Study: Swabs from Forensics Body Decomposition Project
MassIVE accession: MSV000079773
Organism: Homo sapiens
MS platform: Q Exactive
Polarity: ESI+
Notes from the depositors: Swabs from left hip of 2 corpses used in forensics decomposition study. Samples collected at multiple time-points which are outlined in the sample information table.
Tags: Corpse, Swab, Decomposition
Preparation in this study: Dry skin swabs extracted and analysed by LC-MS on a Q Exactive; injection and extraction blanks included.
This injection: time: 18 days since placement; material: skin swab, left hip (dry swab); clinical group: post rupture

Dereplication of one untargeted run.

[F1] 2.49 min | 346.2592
Medium: [271.2093,346.2582 [precursor]]
Strong: [86.0969 [C5H12N+],252.1954 [C15H26NO2+],153.1273 [C10H17O+],310.2372 [C18H32NO3+],329.2505]
Very strong: [328.2478 [C18H34NO4+],270.2060 [C15H28NO3+],158.1174 [C8H16NO2+]]
Interpretation: C18H36NO5+; most likely C18H35NO5 as [M+H]+. No structure assigned.
Ranked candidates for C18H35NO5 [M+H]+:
  0.06 CC1CCCC(C)(O)CCCN(C)C(C)C(O)C(C)(O)COC1=O
  0.03 CC1CNC(C)C(O)C(C)(O)COC(=O)C(C)CCCC(C)(O)C1
  0.03 CCC1OC(=O)C(C)CCCC(C)(O)CCCNC(C)C(O)C1O
  0.88 other

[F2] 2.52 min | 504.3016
Weak: [117.0549 [C5H9O3+]]
Medium: [177.1120 [C8H17O4+],205.1070 [C9H17O5+],459.2797 [C20H43O11+],87.0445 [C4H7O2+],487.2740 [C21H43O12+],90.0636,134.0893]
Very strong: [89.0602 [C4H9O2+],133.0860 [C6H13O3+]]
Interpretation: C21H46NO12+; most likely C21H42O12 as [M+NH4]+. No structure assigned.
Ranked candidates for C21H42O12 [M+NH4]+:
  0.15 O=C(O)CCOCCOCCOCCOCCOCCOCCOCCOCCOCCO
  0.07 COC(=O)COCCOCCOCCOCCOCCOCCOCCOCCOCCO
  0.78 other

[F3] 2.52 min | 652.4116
Weak: [131.0703 [C6H11O3+],90.0634,221.1381 [C10H21O5+],175.0963 [C8H15O4+]]
Medium: [87.0446 [C4H7O2+],635.3843,134.0892]
Strong: [177.1120 [C8H17O4+]]
Very strong: [89.0602 [C4H9O2+],133.0859 [C6H13O3+]]
Interpretation: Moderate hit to HO-PEG14-OH, OCCOCCOCCOCCOCCOCCOCCOCCOCCOCCOCCOCCOCCOCCO; C28H58O15 as [M+NH4]+. The formula is firmer than the structure.

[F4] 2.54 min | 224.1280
Strong: [178.1225 [C11H16NO+],110.0239 [C5H4NO2+],208.1331,108.0447 [C6H6NO+],207.1013 [C12H15O3+],96.0448 [C5H6NO+],224.1277 [precursor],109.0287 [C6H5O2+]]
Very strong: [188.1068 [C12H14NO+],206.1174 [C12H16NO2+]]
Interpretation: The ion is C12H18NO3+.

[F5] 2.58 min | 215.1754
Medium: [86.0969 [C5H12N+],199.1520,171.1377 [C10H19O2+],170.1537 [C10H20NO+],170.1900,156.1745 [C10H22N+],95.0859 [C7H11+]]
Strong: [99.0808 [C6H11O+]]
Very strong: [198.1487 [C11H20NO2+],215.1753 [precursor]]
Interpretation: Tentative composition C11H23N2O2+.

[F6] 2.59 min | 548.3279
Weak: [90.0634,531.2999 [C23H47O13+]]
Medium: [205.1068 [C9H17O5+],87.0445 [C4H7O2+],503.3055 [C22H47O12+],134.0892,117.0548 [C5H9O3+]]
Strong: [177.1119 [C8H17O4+]]
Very strong: [89.0602 [C4H9O2+],133.0859 [C6H13O3+]]
Interpretation: C23H50NO13+; most likely C23H46O13 as [M+NH4]+. No structure assigned.
Ranked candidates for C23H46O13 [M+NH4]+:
  0.20 O=C(O)CCOCCOCCOCCOCCOCCOCCOCCOCCOCCOCCO
  0.12 COC(=O)COCCOCCOCCOCCOCCOCCOCCOCCOCCOCCO
  0.11 O=COCCOCCOCCOCCOCCOCCOCCOCCOCCOCCOCCO (in silico)
  0.57 other

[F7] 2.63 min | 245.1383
Medium: [190.1152,126.0995]
Strong: [227.1275 [C12H19O4+],171.1014 [C9H15O3+],83.0861 [C6H11+],107.0858 [C8H11+]]
Very strong: [125.0962 [C8H13O+],189.1120 [C9H17O4+],245.1381 [precursor],97.1016 [C7H13+]]
Interpretation: The ion is C12H21O5+.

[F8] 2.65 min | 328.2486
Strong: [252.1954 [C15H26NO2+],172.1330 [C9H18NO2+],153.1272 [C10H17O+],310.2388 [C18H32NO3+],225.1481 [C13H21O3+],271.2093]
Very strong: [270.2059 [C15H28NO3+],328.2487 [precursor],86.0969 [C5H12N+],158.1174 [C8H16NO2+]]
Interpretation: The ion is C18H34NO4+.

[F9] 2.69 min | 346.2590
Strong: [153.1272 [C10H17O+],252.1955 [C15H26NO2+],310.2372 [C18H32NO3+],87.0445 [C4H7O2+],329.2511]
Very strong: [328.2478 [C18H34NO4+],270.2060 [C15H28NO3+],86.0969 [C5H12N+],346.2591 [precursor],158.1175 [C8H16NO2+]]
Interpretation: C18H36NO5+; most likely C18H35NO5 as [M+H]+. No structure assigned.
Ranked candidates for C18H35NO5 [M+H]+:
  0.06 CC1CCCC(C)(O)CCCN(C)C(C)C(O)C(C)(O)COC1=O
  0.03 CC1CNC(C)C(O)C(C)(O)COC(=O)C(C)CCCC(C)(O)C1
  0.03 CCC1OC(=O)C(C)CCCC(C)(O)CCCNC(C)C(O)C1O
  0.88 other

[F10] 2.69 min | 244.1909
Weak: [88.0398 [C3H6NO2+]]
Medium: [199.1885,125.0962 [C8H13O+],244.1904 [precursor],189.1120,130.1227 [C7H16NO+],97.1016 [C7H13+],227.1276,86.0969 [C5H12N+]]
Very strong: [198.1851 [C12H24NO+]]
Interpretation: The ion is C13H26NO3+.

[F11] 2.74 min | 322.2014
Weak: [121.1013,208.1330 [C12H18NO2+],306.2089]
Medium: [150.0912 [C9H12NO+],305.1927,190.1225 [C12H16NO+],278.1747 [C16H24NO3+],121.0650 [C8H9O+]]
Strong: [304.1904 [C18H26NO3+]]
Very strong: [322.2010 [precursor]]
Interpretation: C18H28NO4+; most likely C18H27NO4 as [M+H]+. No structure assigned.

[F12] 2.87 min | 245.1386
Medium: [93.0703 [C7H9+],79.0548 [C6H7+],145.1010 [C11H13+]]
Strong: [139.1116 [C9H15O+],163.1116 [C11H15O+],227.1275 [C12H19O4+],198.1851,135.1168 [C10H15+]]
Very strong: [245.1381 [precursor],121.1013]
Interpretation: C12H21O5+; most likely C12H20O5 as [M+H]+. No structure assigned.
Ranked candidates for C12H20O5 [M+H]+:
  0.09 Pandangolide 1a, CC1CCCCCC(O)C(=O)C(O)CC(=O)O1
  0.05 6-[5-(carboxymethyl)oxolan-2-yl]hexanoic acid, O=C(O)CCCCCC1CCC(CC(=O)O)O1
  0.03 O=C(O)CCCCCCCC1OC(=O)CC1O
  0.83 other
